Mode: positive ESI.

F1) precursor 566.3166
68.0500: 40 (C4H6N+)
85.0288: 56 (C4H5O2+)
86.0604: 599 (C4H8NO+)
100.0759: 51 (C5H10NO+)
109.0285: 43 (C6H5O2+)
127.0389: 92
145.0493: 41 (C6H9O4+)
209.1529: 43 (C13H21O2+)
264.2310: 114 (C17H30NO+)
282.2426: 276 (C17H32NO2+)
300.2531: 488 (C17H34NO3+)
318.2635: 600 (C17H36NO4+)
360.2742: 52 (C19H38NO5+)
486.3048: 42 (C25H44NO8+)
504.3155: 64 (C25H46NO9+)
522.3260: 181 (C25H48NO10+)
548.3040: 154 (C26H46NO11+)
566.3161: 999 (C26H48NO12+ precursor)
Annotation: Composition C26H48NO12+; not identified further. Estimated probability 0.97. Elutes at 4.3 min.

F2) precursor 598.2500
71.0497: 674 (C4H7O+)
85.0288: 999 (C4H5O2+)
107.0491: 282 (C7H7O+)
129.0546: 770 (C6H9O3+)
137.0593: 445 (C8H9O2+)
145.0646: 99 (C10H9O+)
147.0649: 228 (C6H11O4+)
149.0595: 88 (C9H9O2+)
161.0594: 82 (C10H9O2+)
164.0916: 104 (C6H14NO4+)
179.0695: 115 (C10H11O3+)
255.1017: 320 (C16H15O3+)
265.1067: 120 (C14H17O5+)
273.1105: 208
285.1118: 85 (C17H17O4+)
302.2684: 80
309.1134: 86
339.1216: 80
Annotation: C28H40NO13+; most likely C28H36O13 as [M+NH4]+. No structure assigned. Estimated probability 0.99. Elutes at 4.4 min.

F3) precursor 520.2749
97.0289: 45 (C5H5O2+)
115.0390: 114 (C5H7O3+)
131.0853: 67 (C10H11+)
133.0493: 107 (C5H9O4+)
147.1165: 59 (C11H15+)
150.0759: 44 (C5H12NO4+)
173.1323: 999 (C13H17+)
191.1427: 321 (C13H19O+)
Annotation: C24H42NO11+; most likely C24H38O11 as [M+NH4]+. No structure assigned. Class: Fatty Acyls. Estimated probability 0.99. Elutes at 4.4 min.

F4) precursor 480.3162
85.0288: 88 (C4H5O2+)
102.0552: 73 (C4H8NO2+)
240.2317: 55 (C15H30NO+)
264.2318: 68
282.2422: 189 (C17H32NO2+)
300.2527: 390 (C17H34NO3+)
318.2632: 999 (C17H36NO4+)
360.2739: 46 (C19H38NO5+)
462.3061: 43 (C23H44NO8+)
480.3157: 580 (C23H46NO9+ precursor)
Annotation: Composition C23H46NO9+; not identified further. Estimated probability 0.97. Elutes at 4.4 min.

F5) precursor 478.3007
85.0288: 62 (C4H5O2+)
102.0552: 390 (C4H8NO2+)
262.2159: 56 (C17H28NO+)
280.2266: 222 (C17H30NO2+)
298.2370: 327 (C17H32NO3+)
316.2477: 999 (C17H34NO4+)
478.3002: 508 (C23H44NO9+ precursor)
Annotation: Ion formula probably C23H44NO9+. Estimated probability 0.90. Elutes at 4.3 min.

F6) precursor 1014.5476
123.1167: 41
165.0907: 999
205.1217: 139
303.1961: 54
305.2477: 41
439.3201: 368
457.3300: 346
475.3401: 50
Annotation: No confident match or formula. Elutes at 4.3 min.

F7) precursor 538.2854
83.0496: 51 (C5H7O+)
83.0861: 41 (C6H11+)
87.0444: 49 (C4H7O2+)
97.0286: 68 (C5H5O2+)
115.0390: 172 (C5H7O3+)
133.0494: 169 (C5H9O4+)
151.1114: 162 (C10H15O+)
167.1428: 193 (C11H19O+)
181.1218: 54 (C11H17O2+)
209.1532: 999 (C13H21O2+)
341.1953: 41 (C18H29O6+)
Annotation: C24H44NO12+; most likely C24H40O12 as [M+NH4]+. No structure assigned. Estimated probability 0.98. Elutes at 4.3 min.

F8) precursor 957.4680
71.0496: 107 (C4H7O+)
85.0288: 324 (C4H5O2+)
103.0392: 57 (C4H7O3+)
109.0285: 69 (C6H5O2+)
127.0391: 125
129.0546: 161 (C6H9O3+)
169.0495: 52 (C8H9O4+)
187.0596: 120 (C8H11O5+)
205.0701: 207 (C8H13O6+)
237.0747: 58 (C12H13O5+)
247.1465: 65
255.1738: 93 (C18H23O+)
265.1581: 230 (C19H21O+)
283.1684: 252 (C19H23O2+)
301.1793: 558 (C19H25O3+)
487.2315: 73 (C27H35O8+)
505.2420: 322 (C27H37O9+)
651.2997: 999 (C33H47O13+)
Annotation: C47H73O20+; most likely C47H72O20 as [M+H]+. No structure assigned. Estimated probability 0.95. Elutes at 4.3 min.

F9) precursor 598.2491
71.0497: 571 (C4H7O+)
85.0288: 999 (C4H5O2+)
107.0493: 353 (C7H7O+)
129.0545: 658 (C6H9O3+)
137.0595: 710 (C8H9O2+)
147.0650: 241 (C6H11O4+)
149.0596: 101 (C9H9O2+)
161.0598: 65 (C10H9O2+)
179.0704: 121 (C10H11O3+)
203.0693: 82 (C12H11O3+)
255.1016: 287 (C16H15O3+)
265.1066: 144 (C14H17O5+)
273.1121: 153 (C16H17O4+)
285.1114: 65 (C17H17O4+)
297.1117: 71 (C18H17O4+)
339.1222: 116
365.1383: 80
401.1580: 63 (C22H25O7+)
Annotation: C28H40NO13+; most likely C28H36O13 as [M+NH4]+. No structure assigned. Estimated probability 1.00. Elutes at 4.3 min.

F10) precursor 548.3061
85.0288: 55 (C4H5O2+)
127.0392: 43
140.0603: 38
149.9881: 33
219.1005: 50 (C13H15O3+)
282.2426: 479 (C17H32NO2+)
300.2527: 784 (C17H34NO3+)
342.2630: 70 (C19H36NO4+)
355.8288: 36
504.3143: 815 (C25H46NO9+)
548.3058: 999 (C26H46NO11+ precursor)
Annotation: Composition C26H46NO11+; not identified further. Estimated probability 0.94. Elutes at 4.3 min.

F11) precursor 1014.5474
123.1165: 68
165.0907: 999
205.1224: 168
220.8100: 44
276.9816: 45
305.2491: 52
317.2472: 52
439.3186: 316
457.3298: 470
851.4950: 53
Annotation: No annotation. Elutes at 4.4 min.

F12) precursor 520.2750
87.0445: 49 (C4H7O2+)
97.0286: 58 (C5H5O2+)
115.0391: 123 (C5H7O3+)
131.0854: 53
133.0494: 140 (C5H9O4+)
145.1009: 46
147.1160: 62
158.1091: 45
173.1322: 999 (C13H17+)
191.1426: 311 (C13H19O+)
Annotation: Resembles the [M+NH4]+ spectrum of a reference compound (CC(C=CC1(O)C(C)CC(=O)CC1(C)C)OC1OC(COC2OCC(O)C(O)C2O)C(O)C(O)C1O, m/z 538.2858); the precursor differs by -H2O. (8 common, 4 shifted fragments) That gives C24H42NO11+. The scaffold is a hypothesis. Elutes at 4.4 min.

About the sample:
Organism or sample type: Ruscus aculeatus
Acquired on: Orbitrap Fusion
Material: stem
Setting: botanical garden, adult live plants
Project: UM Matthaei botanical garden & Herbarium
Keywords: Plant peptides
